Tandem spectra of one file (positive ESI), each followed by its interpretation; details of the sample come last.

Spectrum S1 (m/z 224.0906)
80.050:295[C5H6N+] 81.054:74 108.044:999[C6H6NO+] 109.028:51[C6H5O2+] 109.049:94 110.049:47 136.039:550[C7H6NO2+ (loss of C4H8O2)] 137.042:124 206.080:70[C11H12NO3+ (loss of H2O)]
Annotation: C11H14NO4+; most likely C11H13NO4 as [M+H]+. No structure assigned. Confidence 0.96. Eluted at 3.8 min.
Ranked candidates for C11H13NO4 [M+H]+: 0.48 5-(butanoylamino)-2-hydroxybenzoic acid, CCCC(=O)Nc1ccc(O)c(C(=O)O)c1; 0.06 2-hydroxy-5-(2-methylpropanoylamino)benzoic acid, CC(C)C(=O)Nc1ccc(O)c(C(=O)O)c1; 0.46 not listed

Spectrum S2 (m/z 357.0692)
223.050:155[C13H7N2O2+] 235.045:121 251.046:301 253.054:87 269.055:69[C14H9N2O4+ (loss of C3H4O3)] 277.056:179 279.040:391 293.057:80 295.069:139[C16H11N2O4+ (loss of CH2O3)] 297.049:74[C15H9N2O5+ (loss of C2H4O2)] 321.047:999[C17H9N2O5+ (loss of 2 H2O)] 322.050:156 339.058:681[C17H11N2O6+ (loss of H2O)] 340.068:130
Annotation: C17H13N2O7+; most likely C17H12N2O7 as [M+H]+. No structure assigned. Confidence 0.97. Eluted at 3.9 min.

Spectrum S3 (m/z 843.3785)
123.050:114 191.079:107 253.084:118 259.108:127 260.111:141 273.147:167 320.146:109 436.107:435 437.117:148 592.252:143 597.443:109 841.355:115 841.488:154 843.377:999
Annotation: Unknown. Eluted at 4.0 min.

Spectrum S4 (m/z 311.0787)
80.050:61[C5H6N+] 92.050:471[C6H6N+] 108.044:800[C6H6NO+] 110.061:111 124.054:74 125.057:110 141.052:128 154.060:228[C6H8N3O2+] 155.066:58 156.010:160[C6H6NO2S+] 156.076:999[C6H10N3O2+] 157.077:201 173.057:335 230.076:65
Annotation: C12H14N4O4S, [M+H]+: Sulfadimethoxine or an isomer (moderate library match). COc1cc(NS(=O)(=O)c2ccc(N)cc2)nc(OC)n1. Eluted at 4.3 min.

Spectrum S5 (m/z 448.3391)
100.076:44[C5H10NO+] 128.071:119[C6H10NO2+] 161.132:53[C12H17+] 255.209:42[C19H27+] 273.221:58[C19H29O+] 430.331:999[C27H44NO3+ (loss of H2O)] 431.334:282 432.338:41
Annotation: Composition C27H46NO4+; not identified further. Confidence 1.00. Eluted at 4.4 min.

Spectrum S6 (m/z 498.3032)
187.146:679[C14H19+] 227.142:449[C16H19O+] 233.147:506 273.181:517[C18H25O2+] 309.179:670 315.228:999[C21H31O2+] 327.193:468 339.228:452[C23H31O2+] 357.239:484[C23H33O3+] 367.222:440[C24H31O3+] 369.204:447[C23H29O4+] 375.250:647[C23H35O4+] 385.236:601[C24H33O4+] 403.244:490[C24H35O5+ (loss of C2H9NO3)]
Annotation: Composition C26H44NO8+; not identified further. Confidence 0.94. Eluted at 4.4 min.

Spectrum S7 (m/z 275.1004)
91.056:132 94.065:201[C6H8N+] 122.059:289[C7H8NO+] 172.075:116[C11H10NO+] 173.104:269 184.072:172 186.079:361 189.103:135[C11H13N2O+ (loss of C3H2O3)] 201.100:399[C12H13N2O+ (loss of C2H2O3)] 202.102:122 213.101:321[C13H13N2O+ (loss of CH2O3)] 214.073:392 229.097:999[C13H13N2O2+ (loss of CH2O2)] 257.092:634[C14H13N2O3+ (loss of H2O)]
Annotation: C14H15N2O4+; most likely C14H14N2O4 as [M+H]+. No structure assigned. Confidence 0.86. Eluted at 4.5 min.

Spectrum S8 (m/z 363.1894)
108.081:100[C7H10N+] 126.091:46[C7H12NO+] 132.079:61[C9H10N+] 150.092:139[C9H12NO+] 164.015:56 168.094:40 178.085:999[C10H12NO2+] 179.089:141 180.101:106[C10H14NO2+] 185.133:47[C14H17+] 196.095:94[C10H14NO3+] 210.016:52 220.090:287 238.105:72[C12H16NO4+]
Annotation: Composition C19H27N2O5+; not identified further. Confidence 0.91. Eluted at 4.5 min.

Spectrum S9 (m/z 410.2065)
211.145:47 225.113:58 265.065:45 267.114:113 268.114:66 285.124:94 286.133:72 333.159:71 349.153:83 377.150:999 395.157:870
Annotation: No confident match or formula. Eluted at 4.6 min.

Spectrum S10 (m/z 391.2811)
119.085:287[C9H11+] 121.099:345 131.084:299[C10H11+] 133.101:446[C10H13+] 145.102:488 147.116:515[C11H15+] 159.116:508[C12H15+] 171.116:306[C13H15+] 173.132:370[C13H17+] 185.131:325[C14H17+] 187.147:269[C14H19+] 199.148:349[C15H19+] 213.163:366[C16H21+] 355.262:999[C24H35O2+ (loss of 2 H2O)]
Annotation: Composition C24H39O4+; not identified further. Confidence 1.00. Eluted at 4.7 min.

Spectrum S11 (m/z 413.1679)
265.058:85[C15H9N2O3+] 333.161:107[C21H21N2O2+ (loss of CH4O4)] 349.147:68 351.170:42[C21H23N2O3+ (loss of CH2O3)] 377.149:999[C22H21N2O4+ (loss of 2 H2O)] 378.151:243 395.157:960[C22H23N2O5+ (loss of H2O)] 396.166:168
Annotation: C22H25N2O6+; most likely C22H24N2O6 as [M+H]+. No structure assigned. Confidence 0.97. Eluted at 4.7 min.

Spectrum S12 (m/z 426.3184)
91.054:141[C7H7+] 107.085:141[C8H11+] 133.100:189[C10H13+] 145.098:200 147.115:206 159.117:206[C12H15+] 161.131:232[C12H17+] 173.131:213[C13H17+] 199.143:183 213.165:308 241.192:177 343.267:136 355.260:999[C24H35O2+ (loss of H9NO3)] 356.264:456
Annotation: cholic acid, CC(CCC(=O)O)C1CCC2C3C(O)CC4CC(O)CCC4(C)C3CC(O)C12C or a close isomer (C24H40O5, [M+NH4]+). Confidence 0.94. Eluted at 4.7 min.
Ranked candidates for C24H40O5 [M+NH4]+: 0.43 cholic acid, CC(CCC(=O)O)C1CCC2C3C(O)CC4CC(O)CCC4(C)C3CC(O)C12C; 0.10 Muricholic acid, CC(CCC(=O)O)C1CCC2C3C(O)C(O)C4CC(O)CCC4(C)C3CCC12C; 0.07 CC(CCC(=O)O)C1C(O)CC2C3C(O)CC4CCCCC4(C)C3CC(O)C21C; 0.05 CC(CCC(=O)O)C1CC(O)C2C3CCC4CC(O)CCC4(C)C3C(O)CC12C; 0.04 1,3,12-Trihydroxycholan-24-oic acid, CC(CCC(=O)O)C1CCC2C3CCC4CC(O)CC(O)C4(C)C3CC(O)C12C; 0.31 not listed

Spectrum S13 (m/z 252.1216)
80.050:169[C5H6N+] 92.049:61[C6H6N+] 100.086:59 105.035:90 108.044:999[C6H6NO+] 109.047:105 110.060:97[C6H8NO+] 111.046:50 123.074:68 136.040:869[C7H6NO2+] 147.041:52 178.121:58[C11H16NO+ (loss of C2H2O3)] 234.111:87[C13H16NO3+ (loss of H2O)] 236.106:53
Annotation: C13H18NO4+; most likely C13H17NO4 as [M+H]+. No structure assigned. Confidence 0.95. Eluted at 4.9 min.

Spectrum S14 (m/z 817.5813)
337.249:84[C24H33O+] 355.261:999[C24H35O2+] 356.263:242 373.273:973[C24H37O3+] 374.277:239 375.276:42 391.282:203[C24H39O4+]
Annotation: Composition C48H81O10+; not identified further. Confidence 1.00. Eluted at 4.9 min.
Ranked candidates for C24H40O5 [2M+H]+: 0.30 cholic acid, CC(CCC(=O)O)C1CCC2C3C(O)CC4CC(O)CCC4(C)C3CC(O)C12C; 0.70 not listed

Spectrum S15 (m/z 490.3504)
121.065:96[C8H9O+] 161.131:367[C12H17+] 165.091:108[C10H13O2+] 255.208:300[C19H27+] 273.219:797[C19H29O+] 274.222:165 383.291:402[C26H39O2+] 384.296:95 412.318:385[C27H42NO2+ (loss of C2H6O3)] 413.320:132 430.329:999[C27H44NO3+ (loss of C2H4O2)] 431.331:305 472.339:177[C29H46NO4+ (loss of H2O)] 490.348:334[C29H48NO5+ precursor]
Annotation: C29H48NO5+; most likely C29H47NO5 as [M+H]+. No structure assigned. Class: Steroids and steroid derivatives. Confidence 0.94. Eluted at 5.0 min.
Ranked candidates for C29H47NO5 [M+H]+: 0.15 CC(=O)OC1CC(CO)CNC12OC1CC3C4CCC5CC(O)CCC5(C)C4CCC3(C)C1C2C (in silico); 0.03 CC(=O)OC1CCC2(C)C(CCC3C2CCC2(C)C3CC3OC4(NCC(CO)CC4O)C(C)C32)C1 (in silico); 0.82 not listed

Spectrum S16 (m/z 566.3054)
86.098:84 175.119:78 180.101:351[C10H14NO2+] 192.062:76[C8H11NNaO3+] 229.162:81 247.135:74 295.218:100 432.288:71 548.293:211[C31H43NNaO6+ (loss of H2O)] 549.299:130 563.357:72 564.305:115 564.363:85 566.308:999[C31H45NNaO7+ precursor]
Annotation: C31H45NNaO7+; most likely C31H45NO7 as [M+Na]+. No structure assigned. Class: Steroids and steroid derivatives. This ion alone may not settle the call. Confidence 0.90. Eluted at 5.0 min.

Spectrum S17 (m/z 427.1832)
265.057:55 347.169:125 365.185:54[C22H25N2O3+ (loss of CH2O3)] 366.192:45 391.163:923[C23H23N2O4+ (loss of 2 H2O)] 392.165:257 409.174:999[C23H25N2O5+ (loss of H2O)] 410.184:206 411.179:49
Annotation: C23H27N2O6+; most likely C23H26N2O6 as [M+H]+. No structure assigned. Class: Diazanaphthalenes. Confidence 0.93. Eluted at 5.0 min.

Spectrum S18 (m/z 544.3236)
159.115:425[C12H15+] 161.130:192 185.132:212[C14H17+] 199.146:380[C15H19+] 209.130:271[C16H17+] 213.162:348[C16H21+] 218.079:196 227.141:577[C16H19O+] 236.089:624[C12H14NO4+] 319.238:558 337.249:999 338.252:256 490.291:962[C31H40NO4+ (loss of 3 H2O)] 491.294:324
Annotation: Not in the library, but it fragments like Tyr-CA (CC(CCC(=O)NC(Cc1ccc(O)cc1)C(=O)O)C1CCC2C3C(O)CC4CC(O)CCC4(C)C3CC(O)C12C) offset by -28.0313 = -C2H4. 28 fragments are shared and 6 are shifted. So [M+H]+ of C31H45NO7. The formula is firmer than the structure. Eluted at 5.2 min.

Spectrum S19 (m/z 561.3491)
136.037:116 159.115:148[C12H15+] 201.163:125[C15H21+] 213.164:184[C16H21+] 227.141:258[C16H19O+] 227.176:149[C12H23N2O2+] 229.158:130[C16H21O+] 236.090:277[C12H14NO4+] 319.238:389 320.242:128 337.251:724[C24H33O+] 338.254:205 490.291:999[C31H40NO4+ (loss of H9NO3)] 491.297:257
Annotation: C31H49N2O7+; most likely C31H45NO7 as [M+NH4]+. No structure assigned. Confidence 0.92. Eluted at 5.2 min.
Ranked candidates for C31H45NO7 [M+NH4]+: 0.15 CC(CCC(=O)Nc1ccc(O)c(C(=O)O)c1)C1CCC2C3C(O)CC4CC(O)CCC4(C)C3CC(O)C12C (in silico); 0.85 not listed

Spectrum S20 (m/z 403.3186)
105.070:472[C8H9+] 109.102:559 133.102:515 145.100:999[C11H13+] 157.102:466[C12H13+] 159.115:904[C12H15+] 173.133:516 185.131:720[C14H17+] 199.147:678[C15H19+] 213.162:918[C16H21+] 227.180:538[C17H23+] 241.194:593[C18H25+] 255.209:542[C19H27+] 385.307:499[C26H41O2+ (loss of H2O)]
Annotation: Composition C26H43O3+; not identified further. Confidence 1.00. Eluted at 5.3 min.

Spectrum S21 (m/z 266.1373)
80.051:74 92.060:85 108.045:999[C6H6NO+] 108.083:51 109.036:89 126.055:67[C6H8NO2+] 136.038:709[C7H6NO2+] 137.041:108 146.095:52[C10H12N+] 157.102:119[C12H13+] 193.040:57 243.083:53 248.127:222[C14H18NO3+ (loss of H2O)] 249.128:69
Annotation: Composition C14H20NO4+; not identified further. Class: Benzene and substituted derivatives. Confidence 1.00. Eluted at 5.3 min.

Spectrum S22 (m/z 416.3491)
126.128:49[C8H16N+] 145.100:38[C11H13+] 147.116:94[C11H15+] 159.115:70[C12H15+] 161.131:485[C12H17+] 162.134:40 173.131:50 255.208:307[C19H27+] 256.212:73 273.220:260[C19H29O+] 274.221:62 398.338:367[C27H44NO+ (loss of H2O)] 399.343:82 416.349:999[C27H46NO2+ precursor]
Annotation: Tentative: Tomatidine (C27H45NO2, [M+H]+), CC1CCC2(NC1)OC1CC3C4CCC5CC(O)CCC5(C)C4CCC3(C)C1C2C, or a close isomer. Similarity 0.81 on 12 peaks. Eluted at 5.4 min.

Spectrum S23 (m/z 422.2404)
108.081:97[C7H10N+] 130.064:999[C9H8N+] 131.068:87 150.089:41 168.100:231[C9H14NO2+] 180.100:210[C10H14NO2+]
Annotation: C25H32N3O3+; most likely C25H31N3O3 as [M+H]+. No structure assigned. Confidence 0.90. Eluted at 5.4 min.

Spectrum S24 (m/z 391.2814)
133.100:251[C10H13+] 143.085:220 145.100:999[C11H13+] 147.117:340[C11H15+] 149.131:217[C11H17+] 159.116:233[C12H15+] 185.132:195[C14H17+] 199.147:458[C15H19+] 201.161:419[C15H21+] 213.162:337[C16H21+] 215.177:308[C16H23+] 309.254:705[C23H33+ (loss of CH6O4)] 310.256:271 355.258:337[C24H35O2+ (loss of 2 H2O)]
Annotation: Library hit: 12-Ketolithocholic acid; C24H38O4; [M+H]+; CC(CCC(=O)O)C1CCC2C3CCC4CC(O)CCC4(C)C3CC(=O)C12C. Eluted at 6.0 min.

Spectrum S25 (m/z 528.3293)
135.117:301[C10H15+] 147.117:350[C11H15+] 149.132:386[C11H17+] 161.132:397[C12H17+] 201.163:348[C15H21+] 211.147:361[C16H19+] 215.179:639[C16H23+] 218.081:340[C12H12NO3+] 229.157:376[C16H21O+] 236.090:999[C12H14NO4+] 243.172:309[C17H23O+] 321.252:363 339.265:835[C24H35O+] 492.309:666[C31H42NO4+ (loss of 2 H2O)]
Annotation: C31H46NO6+; most likely C31H45NO6 as [M+H]+. No structure assigned. Confidence 0.96. Eluted at 6.1 min.
Ranked candidates for C31H45NO6 [M+H]+: 0.18 CC(CCC(=O)Nc1ccc(O)c(C(=O)O)c1)C1CCC2C3CCC4CC(O)CCC4(C)C3CC(O)C12C (in silico); 0.06 CC(CCC(=O)Nc1ccc(O)c(C(=O)O)c1)C1CCC2C3C(O)CC4CC(O)CCC4(C)C3CCC12C; 0.76 not listed

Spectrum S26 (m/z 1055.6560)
492.309:806[C31H42NO4+] 493.310:237 494.314:49 510.318:999[C31H44NO5+] 511.321:323 512.323:85 528.327:226 529.331:71 550.307:77 551.311:52
Annotation: Composition C62H91N2O12+; not identified further. Confidence 0.92. Eluted at 6.1 min.

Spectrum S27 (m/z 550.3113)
131.088:44 147.118:33 173.131:48 178.092:39 201.076:45[C9H13O5+] 368.149:36[C21H22NO5+] 493.087:35 494.091:42 511.094:47 515.298:37 520.797:55 532.302:349[C31H43NNaO5+ (loss of H2O)] 533.303:134 550.312:999[C31H45NNaO6+ precursor]
Annotation: C31H45NNaO6+; most likely C31H45NO6 as [M+Na]+. No structure assigned. This ion alone may not settle the call. Confidence 0.91. Eluted at 6.1 min.

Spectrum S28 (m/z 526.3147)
145.100:501[C11H13+] 149.132:258[C11H17+] 161.131:138[C12H17+] 185.134:122[C11H21S+] 199.146:342[C15H19+] 213.164:151[C16H21+] 215.180:191[C13H27S+] 227.179:144[C17H23+] 236.091:137[C12H14NO4+] 309.256:999[C23H33+] 310.259:302 337.252:174[C21H37OS+] 355.258:258[C24H35O2+] 356.263:159[C20H38NO2S+]
Annotation: Level 4: C28H47NO6S | [M+H]+. Eluted at 6.2 min.

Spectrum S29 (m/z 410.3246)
109.101:158[C8H13+] 133.101:256[C10H13+] 135.116:285[C10H15+] 147.118:239 149.132:231[C11H17+] 161.134:190 163.149:161 175.146:244[C13H19+] 215.176:249[C16H23+] 221.151:176[C14H21O2+] 247.167:212 261.184:163 357.277:999[C24H37O2+ (loss of 2 H2O + NH3)] 358.284:277
Annotation: ChenoDeoxyCholic acid, CC(CCC(=O)O)C1CCC2C3C(O)CC4CC(O)CCC4(C)C3CCC12C or a close isomer (C24H40O4, [M+NH4]+). Confidence 0.93. Eluted at 6.3 min.
Ranked candidates for C24H40O4 [M+NH4]+: 0.30 Deoxycholic acid, CC(CCC(=O)O)C1CCC2C3CCC4CC(O)CCC4(C)C3CC(O)C12C; 0.09 Hyodeoxycholic acid, CC(CCC(=O)O)C1CCC2C3CC(O)C4CC(O)CCC4(C)C3CCC12C; 0.06 ChenoDeoxyCholic acid, CC(CCC(=O)O)C1CCC2C3C(O)CC4CC(O)CCC4(C)C3CCC12C; 0.05 CC(CCC(=O)O)C1CCC2C3CCC4CC(O)CCC4(C)C3C(O)CC12C; 0.05 1beta,3alpha-Dihydroxy-5beta-cholan-24-oic Acid, CC(CCC(=O)O)C1CCC2C3CCC4CC(O)CC(O)C4(C)C3CCC12C; 0.45 not listed

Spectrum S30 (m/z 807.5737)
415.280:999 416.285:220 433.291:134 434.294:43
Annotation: Composition C48H80NaO8+; not identified further. Confidence 1.00. Eluted at 6.3 min.

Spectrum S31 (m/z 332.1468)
105.034:720[C7H5O+ benzoyl] 106.037:63 149.059:999[C9H9O2+ from *CCOC(=O)c1ccccc1] 150.062:120
Annotation: [M+NH4]+ of C18H18O5: Diethylene glycol dibenzoate, O=C(OCCOCCOC(=O)c1ccccc1)c1ccccc1. Confidence 0.96. Eluted at 6.4 min.
Ranked candidates for C18H18O5 [M+NH4]+: 0.96 Diethylene glycol dibenzoate, O=C(OCCOCCOC(=O)c1ccccc1)c1ccccc1; 0.04 not listed

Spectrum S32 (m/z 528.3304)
135.117:169[C10H15+] 149.132:134[C11H17+] 161.131:169[C12H17+] 201.163:187[C15H21+] 211.147:155[C16H19+] 215.178:285[C16H23+] 218.080:148[C12H12NO3+] 229.157:203[C16H21O+] 236.090:421[C12H14NO4+] 321.256:322[C24H33+] 339.266:614[C24H35O+] 340.270:169 492.308:999[C31H42NO4+ (loss of 2 H2O)] 493.312:372
Annotation: Composition C31H46NO6+; not identified further. Confidence 0.98. Eluted at 6.5 min.

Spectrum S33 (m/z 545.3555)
135.118:93 149.132:88[C11H17+] 154.048:101[C7H8NO3+] 184.074:124[C12H10NO+] 215.178:170[C16H23+] 229.157:105[C16H21O+] 236.094:291 243.215:116 321.255:157[C24H33+] 339.269:583[C24H35O+] 340.272:130 382.202:88 492.309:999[C31H42NO4+ (loss of 2 H2O + NH3)] 493.313:339
Annotation: C31H49N2O6+; most likely C31H45NO6 as [M+NH4]+. No structure assigned. Confidence 0.93. Eluted at 6.5 min.
Ranked candidates for C31H45NO6 [M+NH4]+: 0.07 CC(CCC(=O)Nc1ccc(O)c(C(=O)O)c1)C1CCC2C3CCC4CC(O)CCC4(C)C3CC(O)C12C (in silico); 0.04 CC(CCC(=O)Nc1ccc(O)c(C(=O)O)c1)C1CCC2C3C(O)CC4CC(O)CCC4(C)C3CCC12C; 0.03 Cc1ccc(OC(=O)CCC(C)C2CCC3C4CCC5CC(O)CCC5(C)C4CC(O)C23C)c([N+](=O)[O-])c1 (in silico); 0.86 not listed

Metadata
MS platform: maXis
Study design: Fecal sample LC-MS/MS data from patients with varying inflammatory bowel disease severity.
Run type: blank
Title: IBD Severity
Accession: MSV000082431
